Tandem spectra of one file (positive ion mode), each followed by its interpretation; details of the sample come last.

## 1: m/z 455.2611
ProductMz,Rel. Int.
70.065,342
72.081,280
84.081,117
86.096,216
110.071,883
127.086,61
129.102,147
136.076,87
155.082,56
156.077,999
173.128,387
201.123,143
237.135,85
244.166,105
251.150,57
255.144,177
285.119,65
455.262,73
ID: Ion C20H35N6O6+, likely [M+H]+ of C20H34N6O6; structure open. Estimated probability 0.99. Retention time: 0.4 min.
Annotated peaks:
  70.065 C4H8N+
  72.081 C4H10N+
  84.081 C5H10N+
  86.096 C5H12N+
  110.071 C5H8N3+
  127.086 C6H11N2O+
  136.076 C8H10NO+
  155.082 C7H11N2O2+
  156.077 C6H10N3O2+
  173.128 C8H17N2O2+
  201.123 C9H17N2O3+
  244.166 C11H22N3O3+
  251.150 C12H19N4O2+
  255.144 C11H19N4O3+
  285.119 C11H17N4O5+ (loss of C9H18N2O)
  455.262 precursor
Structure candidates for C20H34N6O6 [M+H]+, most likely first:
  CC(C)CC(NC(=O)C(N)CO)C(=O)NC(C(=O)NC(Cc1cnc[nH]1)C(=O)O)C(C)C (in silico) (8%)
  CCC(C)C(NC(=O)C(N)CO)C(=O)NC(C(=O)NC(Cc1cnc[nH]1)C(=O)O)C(C)C (in silico) (5%)
  not listed (87%)

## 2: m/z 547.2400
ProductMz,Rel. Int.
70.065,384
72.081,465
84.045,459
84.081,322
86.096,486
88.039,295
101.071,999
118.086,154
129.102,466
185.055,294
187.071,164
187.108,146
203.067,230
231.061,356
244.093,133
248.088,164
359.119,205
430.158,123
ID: C32H33F2N2O4+ fits the precursor and fragments; [M+H]+ of C32H32F2N2O4. Structure not assigned. Retention time: 0.4 min.
Annotated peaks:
  70.065 C4H8N+
  72.081 C4H10N+
  84.045 C4H6NO+
  84.081 C5H10N+
  86.096 C5H12N+
  88.039 C3H6NO2+
  101.071 C4H9N2O+
  118.086 C5H12NO2+
  185.055 C7H9N2O4+
  187.071 C7H11N2O4+
  187.108 C8H15N2O3+
  203.067 C13H9F2+
  244.093 C15H12F2N+
  248.088 C14H12F2NO+
  430.158 C27H23FO4+•

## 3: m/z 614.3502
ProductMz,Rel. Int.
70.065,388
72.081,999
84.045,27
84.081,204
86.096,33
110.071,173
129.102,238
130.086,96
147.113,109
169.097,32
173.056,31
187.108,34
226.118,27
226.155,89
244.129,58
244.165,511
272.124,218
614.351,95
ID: Ion formula C27H48N7O9+; adduct and structure open. Estimated probability 0.99. Retention time: 0.5 min.
Annotated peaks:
  70.065 C4H8N+
  72.081 C4H10N+
  84.081 C5H10N+
  110.071 C5H8N3+
  130.086 C6H12NO2+
  147.113 C6H15N2O2+
  226.155 C11H20N3O2+
  244.129 C10H18N3O4+
  244.165 C11H22N3O3+
  272.124 C11H18N3O5+
  614.351 precursor

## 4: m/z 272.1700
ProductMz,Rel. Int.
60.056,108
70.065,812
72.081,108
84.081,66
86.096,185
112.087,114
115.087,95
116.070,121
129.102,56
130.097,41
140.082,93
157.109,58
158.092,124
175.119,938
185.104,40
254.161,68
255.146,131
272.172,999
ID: [M+H]+ of C11H21N5O3. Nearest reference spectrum Prolylarginine, N=C(N)NCCCC(NC(=O)C1CCCN1)C(=O)O; the fit is partial, so an isomer is as likely. Retention time: 0.6 min.
Annotated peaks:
  70.065 C4H8N+
  72.081 C4H10N+
  84.081 C5H10N+ (loss of C6H12N4O3)
  112.087 C5H10N3+ (loss of C6H12N2O3)
  115.087 C5H11N2O+ (loss of C6H11N3O2)
  116.070 C5H10NO2+ (loss of C6H12N4O)
  140.082 C6H10N3O+ (loss of C5H12N2O2)
  157.109 C6H13N4O+ (loss of C5H9NO2)
  158.092 C6H12N3O2+ (loss of C5H10N2O)
  175.119 C6H15N4O2+ (loss of C5H7NO)
  254.161 C11H20N5O2+ (loss of H2O)
  255.146 C11H19N4O3+ (loss of NH3)
  272.172 precursor

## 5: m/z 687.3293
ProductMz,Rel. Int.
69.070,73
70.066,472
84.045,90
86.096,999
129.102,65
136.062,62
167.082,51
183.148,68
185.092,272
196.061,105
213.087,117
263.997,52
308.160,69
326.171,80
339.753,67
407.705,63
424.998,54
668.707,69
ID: Ion C28H47N8O12+, likely [M+H]+ of C28H46N8O12; structure open. Estimated probability 0.91. Retention time: 0.7 min.
Annotated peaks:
  69.070 C5H9+
  70.066 C4H8N+
  84.045 C4H6NO+
  86.096 C5H12N+
  136.062 C5H6N5+
  167.082 C8H11N2O2+
  183.148 C10H19N2O+
  185.092 C8H13N2O3+
  213.087 C9H13N2O4+
  308.160 C15H22N3O4+
Structure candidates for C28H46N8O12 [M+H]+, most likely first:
  CCC(C)C(NC(=O)C1CCCN1C(=O)C(N)CC(=O)O)C(=O)NC(CCC(N)=O)C(=O)NC(CC(N)=O)C(=O)NC(C(=O)O)C(C)O (in silico) (16%)
  not listed (84%)

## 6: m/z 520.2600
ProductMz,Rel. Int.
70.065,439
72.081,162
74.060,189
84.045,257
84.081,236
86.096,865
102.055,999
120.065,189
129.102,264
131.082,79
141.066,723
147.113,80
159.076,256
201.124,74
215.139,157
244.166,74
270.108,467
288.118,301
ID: Ion C21H38N5O10+, likely [M+H]+ of C21H37N5O10; structure open. Estimated probability 0.95. Retention time: 0.7 min.
Annotated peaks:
  70.065 C4H8N+
  72.081 C4H10N+
  74.060 C3H8NO+
  84.045 C4H6NO+
  84.081 C5H10N+
  86.096 C5H12N+
  102.055 C4H8NO2+
  120.065 C4H10NO3+
  131.082 C5H11N2O2+
  141.066 C6H9N2O2+
  147.113 C6H15N2O2+
  159.076 C6H11N2O3+
  201.124 C9H17N2O3+
  215.139 C10H19N2O3+
  244.166 C11H22N3O3+
  270.108 C11H16N3O5+
  288.118 C11H18N3O6+
Structure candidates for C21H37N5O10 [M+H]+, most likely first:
  CC(C)CC(NC(=O)C(CCC(=O)O)NC(=O)C(NC(=O)CN)C(C)O)C(=O)NC(C(=O)O)C(C)O (in silico) (14%)
  not listed (86%)

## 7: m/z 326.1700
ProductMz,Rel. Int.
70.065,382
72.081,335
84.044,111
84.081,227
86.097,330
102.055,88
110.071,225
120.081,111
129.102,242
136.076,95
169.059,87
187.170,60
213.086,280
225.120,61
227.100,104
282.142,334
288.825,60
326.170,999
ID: Ion C13H25N3NaO5+, likely [M+Na]+ of C13H25N3O5; structure open. Estimated probability 0.92. Retention time: 0.9 min.
Annotated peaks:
  70.065 C4H8N+
  72.081 C4H10N+
  84.044 C4H6NO+
  84.081 C5H10N+
  86.097 C5H12N+
  102.055 C4H8NO2+
  110.071 C5H8N3+
  120.081 C8H10N+
  136.076 C8H10NO+ (loss of C5H15N2NaO4)
  169.059 C5H10N2NaO3+ (loss of C8H15NO2)
  187.170 C11H23O2+ (loss of C2H2N3NaO3)
  227.100 C8H16N2NaO4+ (loss of C5H9NO)
  282.142 C11H21N3NaO4+ (loss of C2H4O)
  326.170 precursor

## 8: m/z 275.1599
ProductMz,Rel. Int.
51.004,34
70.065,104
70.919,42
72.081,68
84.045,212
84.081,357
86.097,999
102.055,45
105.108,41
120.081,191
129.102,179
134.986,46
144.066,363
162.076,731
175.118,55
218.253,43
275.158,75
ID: Level 3: related to the [M+H]+ ion of Leu-Glu, CC(C)CC(N)C(=O)NC(CCC(=O)O)C(=O)O, with +CH2 (+14.0157 Da). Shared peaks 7, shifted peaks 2. That gives C12H22N2O5 ([M+H]+). The link is tentative. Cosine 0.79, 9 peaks. Retention time: 1.1 min.
Annotated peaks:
  70.065 C4H8N+
  72.081 C4H10N+
  84.045 C4H6NO+ (loss of C8H17NO4)
  84.081 C5H10N+ (loss of C7H13NO5)
  86.097 C5H12N+ (loss of C7H11NO5)
  102.055 C4H8NO2+ (loss of C8H15NO3)
  144.066 C6H10NO3+ (loss of C6H13NO2)
  162.076 C6H12NO4+ (loss of C6H11NO)
  275.158 precursor

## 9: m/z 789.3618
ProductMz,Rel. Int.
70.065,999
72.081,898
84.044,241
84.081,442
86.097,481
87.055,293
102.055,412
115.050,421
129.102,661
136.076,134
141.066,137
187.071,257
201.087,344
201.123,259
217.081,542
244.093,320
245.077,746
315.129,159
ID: Ion C32H53N8O15+, likely [M+H]+ of C32H52N8O15; structure open. Estimated probability 0.93. Retention time: 2.5 min.
Annotated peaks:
  70.065 C4H8N+
  72.081 C4H10N+
  84.044 C4H6NO+
  84.081 C5H10N+
  86.097 C5H12N+
  87.055 C3H7N2O+
  102.055 C4H8NO2+
  115.050 C4H7N2O2+
  136.076 C8H10NO+
  141.066 C6H9N2O2+
  187.071 C7H11N2O4+
  201.087 C8H13N2O4+
  201.123 C9H17N2O3+
  217.081 C8H13N2O5+
  244.093 C9H14N3O5+
  245.077 C9H13N2O6+

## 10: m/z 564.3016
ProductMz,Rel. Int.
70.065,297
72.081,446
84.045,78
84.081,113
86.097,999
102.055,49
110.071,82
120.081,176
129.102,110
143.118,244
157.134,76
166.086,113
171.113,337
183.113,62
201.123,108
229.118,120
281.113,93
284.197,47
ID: Ion C27H42N5O8+, likely [M+H]+ of C27H41N5O8; structure open. Estimated probability 0.97. Retention time: 3.2 min.
Annotated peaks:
  70.065 C4H8N+
  72.081 C4H10N+
  84.045 C4H6NO+
  84.081 C5H10N+
  86.097 C5H12N+
  102.055 C4H8NO2+
  110.071 C5H8N3+
  120.081 C8H10N+
  143.118 C7H15N2O+
  157.134 C8H17N2O+
  166.086 C9H12NO2+
  171.113 C8H15N2O2+
  183.113 C9H15N2O2+
  201.123 C9H17N2O3+
  229.118 C10H17N2O4+
  281.113 C13H17N2O5+
  284.197 C14H26N3O3+

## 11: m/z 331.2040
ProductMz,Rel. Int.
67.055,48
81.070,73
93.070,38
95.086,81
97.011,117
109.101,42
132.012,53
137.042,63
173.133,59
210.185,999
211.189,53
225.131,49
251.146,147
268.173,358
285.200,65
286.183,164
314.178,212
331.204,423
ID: Ion formula C16H31N2O3S+; adduct and structure open. Estimated probability 0.96. Retention time: 3.7 min.
Annotated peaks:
  67.055 C5H7+
  81.070 C6H9+
  95.086 C7H11+
  97.011 C5H5S+
  109.101 C8H13+
  132.012 C4H6NO2S+ (loss of C12H25NO)
  137.042 C8H9S+ (loss of C8H22N2O3)
  173.133 C13H17+ (loss of C3H14N2O3S)
  210.185 C13H24NO+ (loss of C3H7NO2S)
  225.131 C13H21OS+ (loss of C3H10N2O2)
  251.146 C15H23OS+ (loss of CH8N2O2)
  268.173 C15H26NOS+ (loss of CH5NO2)
  285.200 C15H29N2OS+ (loss of CH2O2)
  286.183 C15H28NO2S+ (loss of CH3NO)
  314.178 C16H28NO3S+ (loss of NH3)
  331.204 precursor

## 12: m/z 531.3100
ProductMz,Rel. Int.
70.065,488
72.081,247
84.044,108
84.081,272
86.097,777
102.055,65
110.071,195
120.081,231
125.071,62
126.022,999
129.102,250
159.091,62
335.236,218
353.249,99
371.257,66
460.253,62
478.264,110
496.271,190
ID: Ion C26H47N2O7S+, likely [M+NH4]+ of C26H43NO7S; structure open. Likely class: Steroids and steroid derivatives. Estimated probability 0.93. Retention time: 3.8 min.
Annotated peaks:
  70.065 C4H8N+
  72.081 C4H10N+
  84.044 C4H6NO+
  84.081 C5H10N+
  86.097 C5H12N+
  102.055 C4H8NO2+
  120.081 C8H10N+
  125.071 C6H9N2O+
  126.022 C2H8NO3S+
  159.091 C10H11N2+
  353.249 C24H33O2+ (loss of C2H14N2O5S)
  371.257 C24H35O3+ (loss of C2H12N2O4S)
  460.253 C26H38NO4S+ (loss of H9NO3)
  496.271 C26H42NO6S+ (loss of H2O + NH3)
Structure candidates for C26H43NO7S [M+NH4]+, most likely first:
  CC(CCC(=O)NCCS(=O)(=O)O)C1CCC2C3C(=O)C(O)C4CC(O)CCC4(C)C3CCC12C (in silico) (13%)
  7-oxo-taurodeoxycholate, CC(CCC(=O)NCCS(=O)(=O)O)C1CCC2C3C(=O)CC4CC(O)CCC4(C)C3CC(O)C12C (9%)
  CC(CCC(=O)NCCS(=O)(=O)O)C1CCC2C3C(=O)CC4C(O)C(O)CCC4(C)C3CCC12C (in silico) (3%)
  not listed (75%)

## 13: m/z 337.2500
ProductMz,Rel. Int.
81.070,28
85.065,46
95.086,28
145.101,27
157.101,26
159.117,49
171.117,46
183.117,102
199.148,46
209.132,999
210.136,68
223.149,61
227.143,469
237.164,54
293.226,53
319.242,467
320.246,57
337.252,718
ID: Ion formula C16H37N2O3S+; adduct and structure open. May be an in-source fragment. Estimated probability 0.96. Retention time: 4.6 min.
Annotated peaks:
  85.065 C5H9O+
  159.117 C12H15+ (loss of C4H22N2O3S)
  171.117 C13H15+ (loss of C3H22N2O3S)
  209.132 C8H21N2O2S+ (loss of C8H16O)
  237.164 C10H25N2O2S+ (loss of C6H12O)
  293.226 C14H33N2O2S+ (loss of C2H4O)
  319.242 C16H35N2O2S+ (loss of H2O)
  337.252 precursor

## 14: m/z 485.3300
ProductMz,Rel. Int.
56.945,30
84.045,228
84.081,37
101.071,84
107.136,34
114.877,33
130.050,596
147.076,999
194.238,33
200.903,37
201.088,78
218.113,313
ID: Ion formula C24H45N4O6+; adduct and structure open. Estimated probability 0.97. Retention time: 5.6 min.
Annotated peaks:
  84.045 C4H6NO+
  101.071 C4H9N2O+
  130.050 C5H8NO3+
  147.076 C5H11N2O3+
  201.088 C8H13N2O4+
  218.113 C8H16N3O4+

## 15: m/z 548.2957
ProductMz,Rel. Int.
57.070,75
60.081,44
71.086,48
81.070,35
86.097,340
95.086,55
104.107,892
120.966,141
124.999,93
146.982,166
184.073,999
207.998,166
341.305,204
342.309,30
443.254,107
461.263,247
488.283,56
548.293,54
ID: Ion formula C24H48NNaO9P+; adduct and structure open. Estimated probability 0.93. Retention time: 6.6 min.
Annotated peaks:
  57.070 C4H9+
  60.081 C3H10N+
  71.086 C5H11+
  86.097 C5H12N+
  95.086 C7H11+
  104.107 C5H14NO+
  146.982 C2H5NaO4P+
  207.998 C3H8NNaO6P+
  341.305 C21H41O3+
  461.263 C21H43NaO7P+ (loss of C3H5NO2)
  548.293 precursor

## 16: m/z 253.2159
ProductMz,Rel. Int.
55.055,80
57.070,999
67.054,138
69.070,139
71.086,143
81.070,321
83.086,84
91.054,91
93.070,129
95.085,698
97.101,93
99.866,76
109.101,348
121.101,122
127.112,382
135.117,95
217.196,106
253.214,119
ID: Ion formula C16H29O2+; adduct and structure open. Estimated probability 1.00. Retention time: 7.3 min.
Annotated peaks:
  55.055 C4H7+ (loss of C12H22O2)
  57.070 C4H9+ (loss of C12H20O2)
  67.054 C5H7+ (loss of C11H22O2)
  69.070 C5H9+ (loss of C11H20O2)
  71.086 C5H11+ (loss of C11H18O2)
  81.070 C6H9+ (loss of C10H20O2)
  83.086 C6H11+ (loss of C10H18O2)
  91.054 C7H7+ (loss of C9H22O2)
  93.070 C7H9+ (loss of C9H20O2)
  95.085 C7H11+ (loss of C9H18O2)
  97.101 C7H13+ (loss of C9H16O2)
  109.101 C8H13+ (loss of C8H16O2)
  121.101 C9H13+ (loss of C7H16O2)
  127.112 C8H15O+ (loss of C8H14O)
  135.117 C10H15+ (loss of C6H14O2)
  217.196 C16H25+ (loss of 2 H2O)
  253.214 precursor

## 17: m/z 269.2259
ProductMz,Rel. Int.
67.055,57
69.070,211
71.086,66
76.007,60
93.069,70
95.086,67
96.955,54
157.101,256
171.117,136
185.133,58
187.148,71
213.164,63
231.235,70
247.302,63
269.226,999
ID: Ion formula C20H29+; adduct and structure open. Estimated probability 0.99. Retention time: 7.7 min.
Annotated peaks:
  67.055 C5H7+
  69.070 C5H9+
  71.086 C5H11+ (loss of C15H18)
  93.069 C7H9+ (loss of C13H20)
  95.086 C7H11+ (loss of C13H18)
  157.101 C12H13+ (loss of C8H16)
  171.117 C13H15+ (loss of C7H14)
  185.133 C14H17+ (loss of C6H12)
  187.148 C14H19+ (loss of C6H10)
  213.164 C16H21+ (loss of C4H8)
  269.226 precursor

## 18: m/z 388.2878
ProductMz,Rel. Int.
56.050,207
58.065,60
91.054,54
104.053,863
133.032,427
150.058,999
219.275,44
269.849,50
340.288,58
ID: Putatively Met-C16:0 (C21H41NO3S, [M+H]+): CCCCCCCCCCCCCCCC(=O)NC(CCSC)C(=O)O Chain, branch and double-bond positions are not determined. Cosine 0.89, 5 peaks. Retention time: 7.7 min.
Annotated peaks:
  56.050 C3H6N+
  104.053 C4H10NS+
  133.032 C5H9O2S+
  150.058 C5H12NO2S+

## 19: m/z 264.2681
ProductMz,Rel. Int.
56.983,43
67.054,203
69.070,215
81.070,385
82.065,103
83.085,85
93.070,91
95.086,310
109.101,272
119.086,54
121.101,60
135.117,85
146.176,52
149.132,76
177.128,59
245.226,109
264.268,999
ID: Ion formula C18H34N+; adduct and structure open. Estimated probability 0.99. Retention time: 8.3 min.
Annotated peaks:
  67.054 C5H7+ (loss of C13H27N)
  69.070 C5H9+ (loss of C13H25N)
  81.070 C6H9+ (loss of C12H25N)
  82.065 C5H8N+ (loss of C13H26)
  83.085 C6H11+ (loss of C12H23N)
  93.070 C7H9+ (loss of C11H25N)
  95.086 C7H11+ (loss of C11H23N)
  109.101 C8H13+ (loss of C10H21N)
  119.086 C9H11+ (loss of C9H23N)
  121.101 C9H13+ (loss of C9H21N)
  135.117 C10H15+ (loss of C8H19N)
  149.132 C11H17+ (loss of C7H17N)
  264.268 precursor

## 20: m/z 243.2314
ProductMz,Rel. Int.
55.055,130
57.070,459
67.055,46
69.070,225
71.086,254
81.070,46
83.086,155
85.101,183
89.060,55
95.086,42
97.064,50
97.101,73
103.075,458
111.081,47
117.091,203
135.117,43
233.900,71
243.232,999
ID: Ion C15H31O2+, likely [M+H]+ of C15H30O2; structure open. Likely class: Fatty Acyls. Estimated probability 0.99. Retention time: 8.4 min.
Annotated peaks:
  55.055 C4H7+ (loss of C11H24O2)
  57.070 C4H9+ (loss of C11H22O2)
  67.055 C5H7+ (loss of C10H24O2)
  69.070 C5H9+ (loss of C10H22O2)
  71.086 C5H11+ (loss of C10H20O2)
  81.070 C6H9+ (loss of C9H22O2)
  83.086 C6H11+ (loss of C9H20O2)
  85.101 C6H13+ (loss of C9H18O2)
  95.086 C7H11+ (loss of C8H20O2)
  97.064 C6H9O+ (loss of C9H22O)
  97.101 C7H13+ (loss of C8H18O2)
  103.075 C5H11O2+ (loss of C10H20)
  111.081 C7H11O+ (loss of C8H20O)
  117.091 C6H13O2+ (loss of C9H18)
  243.232 precursor
Structure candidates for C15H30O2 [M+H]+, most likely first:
  Methyl tetradecanoate, CCCCCCCCCCCCCC(=O)OC (10%)
  not listed (90%)

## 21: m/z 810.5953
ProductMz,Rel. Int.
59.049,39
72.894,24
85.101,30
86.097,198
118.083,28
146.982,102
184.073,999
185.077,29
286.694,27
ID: Ion C46H85NO8P+, likely [M+H]+ of C46H84NO8P; structure open. Likely class: Glycerophospholipids. Estimated probability 0.91. Retention time: 8.6 min.
Annotated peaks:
  86.097 C5H12N+
  184.073 C5H15NO4P+

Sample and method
Species: Mus musculus
Instrument: Q Exactive
Method: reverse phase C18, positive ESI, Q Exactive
Extract: methanol-water (1:1)
Material: jejunum
Study: ABX 3D Mouse Plates 1-16
Tags: 3DMouse
